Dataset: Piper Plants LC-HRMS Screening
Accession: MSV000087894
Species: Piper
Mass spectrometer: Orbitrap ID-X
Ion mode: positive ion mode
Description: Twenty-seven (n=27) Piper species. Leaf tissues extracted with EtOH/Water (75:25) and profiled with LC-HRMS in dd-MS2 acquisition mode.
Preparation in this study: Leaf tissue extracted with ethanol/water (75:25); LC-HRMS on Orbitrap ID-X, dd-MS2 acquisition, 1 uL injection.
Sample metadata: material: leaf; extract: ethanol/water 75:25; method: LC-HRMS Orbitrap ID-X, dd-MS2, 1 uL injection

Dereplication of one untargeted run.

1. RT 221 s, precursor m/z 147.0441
major, > 40 %: m/z 91.0540 [C7H7+ (C2O2 lost)]
moderate, 10–40 %: m/z 65.0384 [C5H5+ (C4H2O2 lost)], 119.0490 [C8H7O+ (CO lost)]
minor, ≤ 10 %: m/z 64.9270, 83.0682
Interpretation: Ion formula C9H7O2+; adduct and structure open. Possibly formed in the source.

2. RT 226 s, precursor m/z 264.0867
major, > 40 %: m/z 55.0541 [C4H7+], 72.0805, 98.0598 [C5H8NO+], 165.0182 [C8H5O4+ (C5H9NO lost)], 190.0864 [C11H12NO2+ (C2H2O3 lost)]
moderate, 10–40 %: m/z 65.0386 [C5H5+], 70.0649 [C4H8N+], 85.0282 [C4H5O2+], 91.0540 [C7H7+], 93.0334 [C6H5O+], 121.0282 [C7H5O2+], 134.0959 [C9H12N+], 147.0078, 164.1074 [C10H14NO+ (C3O4 lost)]
Interpretation: Tentative composition C13H14NO5+.

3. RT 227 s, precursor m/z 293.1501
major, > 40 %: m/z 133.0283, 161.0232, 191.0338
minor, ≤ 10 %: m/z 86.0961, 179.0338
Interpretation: Unassigned.

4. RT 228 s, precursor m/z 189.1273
major, > 40 %: m/z 119.0852 [C9H11+ (C4H6O lost)], 156.0932 [C12H12+•]
moderate, 10–40 %: m/z 91.0540 [C7H7+ (C6H10O lost)], 105.0696 [C8H9+ (C5H8O lost)], 117.0699 [C9H9+ (C4H8O lost)], 120.9646, 130.0776 [C10H10+•], 141.0697 [C11H9+ (C2H8O lost)], 143.0859 [C11H11+ (C2H6O lost)], 145.1011 [C11H13+ (C2H4O lost)], 147.1170 [C11H15+ (C2H2O lost)], 159.1170 [C12H15+ (CH2O lost)], 171.1166 [C13H15+ (H2O lost)]
minor, ≤ 10 %: m/z 128.0619
Interpretation: Ion formula C13H17O+; adduct and structure open.

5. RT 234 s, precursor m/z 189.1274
major, > 40 %: m/z 105.0696 [C8H9+ (C5H8O lost)], 119.0855 [C9H11+ (C4H6O lost)]
moderate, 10–40 %: m/z 55.0541 [C4H7+], 69.0333 [C4H5O+], 79.0540 [C6H7+], 81.0697 [C6H9+], 91.0541 [C7H7+ (C6H10O lost)], 131.0856 [C10H11+ (C3H6O lost)], 133.1013 [C10H13+ (C3H4O lost)], 147.0805 [C10H11O+ (C3H6 lost)], 147.1165 [C11H15+ (C2H2O lost)], 156.0934 [C12H12+•], 159.0805 [C11H11O+ (C2H6 lost)], 174.1042 [C12H14O+•]
Interpretation: Ion formula C13H17O+; adduct and structure open.

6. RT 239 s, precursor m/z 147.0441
major, > 40 %: m/z 91.0540 [C7H7+ (C2O2 lost)]
moderate, 10–40 %: m/z 65.0383 [C5H5+ (C4H2O2 lost)], 119.0490 [C8H7O+ (CO lost)]
minor, ≤ 10 %: m/z 64.9270, 83.0682, 101.0788
Interpretation: Ion formula C9H7O2+; adduct and structure open.

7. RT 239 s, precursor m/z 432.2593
major, > 40 %: m/z 95.0854 [C7H11+], 149.0961 [C10H13O+], 207.1382 [C13H19O2+]
moderate, 10–40 %: m/z 67.0540 [C5H7+], 85.0646 [C5H9O+], 113.0594 [C6H9O2+], 119.0855 [C9H11+], 123.0805 [C8H11O+], 135.1168 [C10H15+], 147.1168 [C11H15+], 151.1485 [C11H19+], 161.1324 [C12H17+], 165.1274 [C11H17O+], 189.1274 [C13H17O+]
Interpretation: Likely formula C21H34O8 ([M+NH4]+, ion C21H38NO8+).

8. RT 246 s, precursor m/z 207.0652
major, > 40 %: m/z 91.0540 [C7H7+], 119.0490 [C8H7O+ (C3H4O3 lost)]
moderate, 10–40 %: m/z 147.0440 [C9H7O2+ (C2H4O2 lost)]
minor, ≤ 10 %: m/z 65.0383 [C5H5+], 89.0384, 93.0697, 95.0854, 105.0698, 115.9640, 118.0413, 119.0855, 132.0205, 149.0234, 149.0961
Interpretation: Ion formula C11H11O4+; adduct and structure open. Likely class: Cinnamic acids and derivatives.

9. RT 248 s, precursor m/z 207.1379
major, > 40 %: m/z 85.0281 [C4H5O2+], 91.0540 [C7H7+], 119.0489 [C8H7O+ (C5H12O lost)]
moderate, 10–40 %: m/z 81.0696 [C6H9+], 93.0696 [C7H9+], 95.0854 [C7H11+], 105.0696 [C8H9+], 107.0856 [C8H11+], 115.9639, 119.0854 [C9H11+ (C4H8O2 lost)], 121.1007 [C9H13+ (C4H6O2 lost)], 123.1166 [C9H15+ (C4H4O2 lost)], 147.0441, 149.0957 [C10H13O+ (C3H6O lost)]
Interpretation: Ion formula C13H19O2+; adduct and structure open.

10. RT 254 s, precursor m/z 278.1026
major, > 40 %: m/z 98.0598 [C5H8NO+], 179.0340 [C9H7O4+ (C5H9NO lost)]
moderate, 10–40 %: m/z 70.0648 [C4H8N+], 72.0805 [C4H10N+], 109.0282 [C6H5O2+], 152.0704 [C8H10NO2+]
minor, ≤ 10 %: m/z 56.0130 [C2H2NO+], 71.0488 [C4H7O+], 105.0330 [C7H5O+], 110.0239 [C5H4NO2+], 125.0233 [C6H5O3+], 149.0231 [C8H5O3+], 163.0395 [C9H7O3+], 169.9328
Interpretation: Tentative composition C14H16NO5+.

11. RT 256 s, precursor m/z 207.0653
major, > 40 %: m/z 91.0540 [C7H7+], 119.0491 [C8H7O+ (C3H4O3 lost)]
moderate, 10–40 %: m/z 147.0441 [C9H7O2+ (C2H4O2 lost)]
minor, ≤ 10 %: m/z 65.0385 [C5H5+], 89.0383, 95.0490, 132.0207, 149.0233 [C8H5O3+ (C3H6O lost)]
Interpretation: Ion formula C11H11O4+; adduct and structure open. Likely class: Cinnamic acids and derivatives.

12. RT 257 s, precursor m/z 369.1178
major, > 40 %: m/z 147.0440 [C9H7O2+], 175.0392 [C10H7O3+], 207.0654 [C11H11O4+]
moderate, 10–40 %: m/z 69.0333 [C4H5O+], 81.0333 [C5H5O+], 85.0281 [C4H5O2+], 91.0539 [C7H7+], 119.0490 [C8H7O+], 167.0707 [C9H11O3+], 194.0937 [C11H14O3+•]
minor, ≤ 10 %: m/z 74.0962, 95.0487 [C6H7O+], 149.0962 [C10H13O+], 191.1432 [C13H19O+]
Interpretation: Ion formula C17H21O9+; adduct and structure open. Likely class: Cinnamic acids and derivatives.

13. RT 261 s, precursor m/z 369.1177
major, > 40 %: m/z 147.0439 [C9H7O2+], 175.0388 [C10H7O3+], 207.0648 [C11H11O4+]
moderate, 10–40 %: m/z 81.0333 [C5H5O+], 91.0541 [C7H7+], 119.0489 [C8H7O+]
minor, ≤ 10 %: m/z 69.0334 [C4H5O+], 72.0807, 85.0282 [C4H5O2+], 109.0282, 149.0232 [C8H5O3+]
Interpretation: Ion formula C17H21O9+; adduct and structure open. Likely class: Cinnamic acids and derivatives.

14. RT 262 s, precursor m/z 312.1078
major, > 40 %: m/z 72.0804 [C4H10N+], 98.0597 [C5H8NO+], 125.0594 [C7H9O2+], 134.0961 [C9H12N+], 194.1174 [C11H16NO2+], 222.1126 [C12H16NO3+ (C2H2O4 lost)]
moderate, 10–40 %: m/z 70.0647 [C4H8N+], 151.0387 [C8H7O3+], 177.0784 [C10H11NO2+•], 178.0862 [C10H12NO2+], 190.0862 [C11H12NO2+], 205.0734 [C11H11NO3+•], 210.1126 [C11H16NO3+], 238.1074 [C12H16NO4+ (C2H2O3 lost)]
Interpretation: Likely formula C14H17NO7 ([M+H]+, ion C14H18NO7+).

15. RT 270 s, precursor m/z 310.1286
major, > 40 %: m/z 72.0806 [C4H10N+], 86.0963 [C5H12N+], 98.0599 [C5H8NO+]
moderate, 10–40 %: m/z 70.0650 [C4H8N+], 109.0284 [C6H5O2+], 112.0756 [C6H10NO+], 137.0233 [C7H5O3+], 165.0184 [C8H5O4+], 193.0132 [C9H5O5+], 207.0290 [C10H7O5+]
minor, ≤ 10 %: m/z 208.0970 [C11H14NO3+], 218.0815 [C12H12NO3+ (C3H8O3 lost)], 221.0449 [C11H9O5+ (C4H11NO lost)], 232.0973 [C13H14NO3+ (C2H6O3 lost)]
Interpretation: Likely formula C15H19NO6 ([M+H]+, ion C15H20NO6+).

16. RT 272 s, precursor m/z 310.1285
major, > 40 %: m/z 86.0962 [C5H12N+], 207.0287 [C10H7O5+]
moderate, 10–40 %: m/z 112.0755 [C6H10NO+], 137.0232 [C7H5O3+], 165.0181 [C8H5O4+], 179.0338 [C9H7O4+], 232.0968 [C13H14NO3+ (C2H6O3 lost)]
minor, ≤ 10 %: m/z 69.0697 [C5H9+], 72.0806 [C4H10N+], 84.0806 [C5H10N+], 98.0598 [C5H8NO+], 109.0281 [C6H5O2+], 204.1018 [C12H14NO2+]
Interpretation: Likely formula C15H19NO6 ([M+H]+, ion C15H20NO6+).

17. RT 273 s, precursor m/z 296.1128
major, > 40 %: m/z 98.0599 [C5H8NO+], 163.0390 [C9H7O3+], 179.0341 [C9H7O4+]
moderate, 10–40 %: m/z 70.0650 [C4H8N+], 72.0807 [C4H10N+], 135.0441 [C8H7O2+], 165.0549 [C9H9O3+], 192.1021 [C11H14NO2+], 206.1176 [C12H16NO2+ (C2H2O4 lost)], 207.0291 [C10H7O5+ (C4H11NO lost)], 232.0973 [C13H14NO3+ (CH2O2 + H2O lost)]
minor, ≤ 10 %: m/z 137.0598 [C8H9O2+], 139.0390 [C7H7O3+], 174.0915 [C11H12NO+]
Interpretation: Likely formula C14H17NO6 ([M+H]+, ion C14H18NO6+).

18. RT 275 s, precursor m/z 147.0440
major, > 40 %: m/z 91.0540 [C7H7+ (C2O2 lost)]
moderate, 10–40 %: m/z 65.0384 [C5H5+ (C4H2O2 lost)], 119.0490 [C8H7O+ (CO lost)]
Interpretation: Ion formula C9H7O2+; adduct and structure open.

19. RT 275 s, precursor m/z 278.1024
major, > 40 %: m/z 179.0339 [C9H7O4+ (C5H9NO lost)], 207.0289 [C10H7O5+ (C4H9N lost)]
moderate, 10–40 %: m/z 70.0648 [C4H8N+], 72.0804 [C4H10N+], 98.0597 [C5H8NO+], 163.0388 [C9H7O3+], 232.0971 [C13H14NO3+ (CH2O2 lost)]
minor, ≤ 10 %: m/z 71.0490 [C4H7O+], 95.0488, 125.0595 [C7H9O2+], 135.0439 [C8H7O2+], 151.0383, 165.0546, 206.1181 [C12H16NO2+ (C2O3 lost)]
Interpretation: Likely formula C14H15NO5 ([M+H]+, ion C14H16NO5+).

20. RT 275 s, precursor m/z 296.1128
major, > 40 %: m/z 98.0598 [C5H8NO+], 179.0340 [C9H7O4+]
moderate, 10–40 %: m/z 70.0650 [C4H8N+], 72.0806 [C4H10N+], 163.0389 [C9H7O3+], 165.0546 [C9H9O3+], 192.1019 [C11H14NO2+], 206.1176 [C12H16NO2+ (C2H2O4 lost)], 207.0289 [C10H7O5+ (C4H11NO lost)], 232.0970 [C13H14NO3+ (CH2O2 + H2O lost)]
minor, ≤ 10 %: m/z 135.0440 [C8H7O2+], 137.0596 [C8H9O2+], 139.0390 [C7H7O3+], 174.0914 [C11H12NO+]
Interpretation: Likely formula C14H17NO6 ([M+H]+, ion C14H18NO6+).

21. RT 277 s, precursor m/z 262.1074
major, > 40 %: m/z 55.0541 [C4H7+], 72.0805 [C4H10N+], 98.0597 [C5H8NO+], 133.0282 [C8H5O2+], 163.0388 [C9H7O3+ (C5H9NO lost)], 191.0336 [C10H7O4+ (C4H9N lost)]
moderate, 10–40 %: m/z 70.0648 [C4H8N+]
minor, ≤ 10 %: m/z 135.0439 [C8H7O2+]
Interpretation: Ion formula C14H16NO4+; adduct and structure open. Likely class: Benzodioxoles.

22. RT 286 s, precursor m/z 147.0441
major, > 40 %: m/z 91.0540 [C7H7+ (C2O2 lost)]
moderate, 10–40 %: m/z 65.0383 [C5H5+ (C4H2O2 lost)], 119.0490 [C8H7O+ (CO lost)]
minor, ≤ 10 %: m/z 64.9270
Interpretation: Ion formula C9H7O2+; adduct and structure open. Possibly formed in the source.

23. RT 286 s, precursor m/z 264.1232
major, > 40 %: m/z 145.0283 [C9H5O2+], 177.0548 [C10H9O3+ (C4H9NO lost)]
moderate, 10–40 %: m/z 70.0648 [C4H8N+], 117.0333 [C8H5O+]
minor, ≤ 10 %: m/z 89.0383 [C7H5+], 149.0597 [C9H9O2+]
Interpretation: Ion formula C14H18NO4+; adduct and structure open.

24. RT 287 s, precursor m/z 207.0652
major, > 40 %: m/z 91.0539 [C7H7+], 119.0489 [C8H7O+ (C3H4O3 lost)]
moderate, 10–40 %: m/z 95.0851, 115.9638, 147.0440 [C9H7O2+ (C2H4O2 lost)]
minor, ≤ 10 %: m/z 65.0383 [C5H5+], 81.0696, 89.0386 [C7H5+], 98.9611, 105.0697 [C8H9+], 118.0415, 119.0856 [C9H11+ (C2O4 lost)], 123.0805 [C8H11O+ (C3O3 lost)], 164.0461
Interpretation: Ion formula C11H11O4+; adduct and structure open. Likely class: Cinnamic acids and derivatives.

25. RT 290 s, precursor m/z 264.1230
major, > 40 %: m/z 145.0283 [C9H5O2+], 177.0546 [C10H9O3+ (C4H9NO lost)]
moderate, 10–40 %: m/z 70.0650 [C4H8N+], 117.0334 [C8H5O+]
minor, ≤ 10 %: m/z 89.0384 [C7H5+], 149.0596 [C9H9O2+]
Interpretation: Ion formula C14H18NO4+; adduct and structure open. Likely class: Cinnamic acids and derivatives.

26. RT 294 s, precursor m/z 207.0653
major, > 40 %: m/z 91.0540 [C7H7+], 119.0490 [C8H7O+ (C3H4O3 lost)]
moderate, 10–40 %: m/z 147.0440 [C9H7O2+ (C2H4O2 lost)]
minor, ≤ 10 %: m/z 65.0384 [C5H5+], 95.0490, 115.9638, 132.0202, 149.0232
Interpretation: Ion formula C11H11O4+; adduct and structure open. Likely class: Cinnamic acids and derivatives.

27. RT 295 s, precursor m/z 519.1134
major, > 40 %: m/z 283.0603 [C16H11O5+], 349.0703 [C20H13O6+]
moderate, 10–40 %: m/z 295.0603 [C17H11O5+], 313.0708 [C17H13O6+], 361.0702 [C21H13O6+], 379.0813 [C21H15O7+]
minor, ≤ 10 %: m/z 271.0603 [C15H11O5+], 337.0703 [C19H13O6+], 367.0807 [C20H15O7+], 397.0921 [C21H17O8+]
Interpretation: Likely formula C24H22O13 ([M+H]+, ion C24H23O13+). Likely class: Flavonoids.

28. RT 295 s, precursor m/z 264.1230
major, > 40 %: m/z 145.0282 [C9H5O2+], 177.0547 [C10H9O3+ (C4H9NO lost)]
moderate, 10–40 %: m/z 70.0648 [C4H8N+], 117.0332 [C8H5O+]
minor, ≤ 10 %: m/z 89.0382 [C7H5+], 149.0596 [C9H9O2+]
Interpretation: Ion formula C14H18NO4+; adduct and structure open.

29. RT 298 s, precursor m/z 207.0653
major, > 40 %: m/z 91.0539 [C7H7+], 119.0490 [C8H7O+ (C3H4O3 lost)]
moderate, 10–40 %: m/z 147.0440 [C9H7O2+ (C2H4O2 lost)]
minor, ≤ 10 %: m/z 65.0383 [C5H5+], 115.9640, 132.0206, 149.0235
Interpretation: Ion formula C11H11O4+; adduct and structure open. Likely class: Cinnamic acids and derivatives.

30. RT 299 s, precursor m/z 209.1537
major, > 40 %: m/z 109.0646 [C7H9O+]
moderate, 10–40 %: m/z 67.0540 [C5H7+], 79.0540 [C6H7+], 81.0696 [C6H9+], 91.0539 [C7H7+], 93.0697 [C7H9+], 95.0853 [C7H11+], 107.0853 [C8H11+], 109.1010 [C8H13+], 135.0802 [C9H11O+ (C4H10O lost)]
minor, ≤ 10 %: m/z 95.0489 [C6H7O+], 105.0696 [C8H9+], 123.0802 [C8H11O+ (C5H10O lost)], 131.0854 [C10H11+ (C3H10O2 lost)]
Interpretation: Ion formula C13H21O2+; adduct and structure open.

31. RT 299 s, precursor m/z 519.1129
major, > 40 %: m/z 283.0598 [C16H11O5+], 313.0703 [C17H13O6+]
moderate, 10–40 %: m/z 295.0601 [C17H11O5+], 323.0908 [C19H15O5+], 349.0697 [C20H13O6+], 361.0696 [C21H13O6+], 379.0807 [C21H15O7+]
minor, ≤ 10 %: m/z 85.0282 [C4H5O2+], 271.0601 [C15H11O5+], 309.0757, 337.0698 [C19H13O6+], 351.0857 [C20H15O6+], 367.0800, 397.0913
Interpretation: Likely formula C24H22O13 ([M+H]+, ion C24H23O13+). Likely class: Flavonoids.

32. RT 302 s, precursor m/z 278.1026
major, > 40 %: m/z 193.0131 [C9H5O5+ (C5H11N lost)]
moderate, 10–40 %: m/z 70.0648 [C4H8N+], 84.0804 [C5H10N+], 86.0961, 98.0597 [C5H8NO+], 121.0282 [C7H5O2+], 165.0182 [C8H5O4+]
minor, ≤ 10 %: m/z 69.0696 [C5H9+], 111.0437 [C6H7O2+], 112.0754 [C6H10NO+], 145.0280 [C9H5O2+], 149.0231 [C8H5O3+], 167.0338 [C8H7O4+], 177.0547 [C10H9O3+]
Interpretation: Tentative composition C14H16NO5+.

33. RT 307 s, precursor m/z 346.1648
major, > 40 %: m/z 161.0596 [C10H9O2+], 193.0858 [C11H13O3+], 194.0936 [C11H14O3+•]
moderate, 10–40 %: m/z 105.0697 [C8H9+], 133.0647 [C9H9O+], 167.0703 [C9H11O3+], 175.0755 [C11H11O2+], 178.0625 [C10H10O3+•]
minor, ≤ 10 %: m/z 135.0440, 137.0597 [C8H9O2+], 157.0648, 163.0754 [C10H11O2+], 165.0547, 181.0860
Interpretation: Ion formula C19H24NO5+; adduct and structure open.
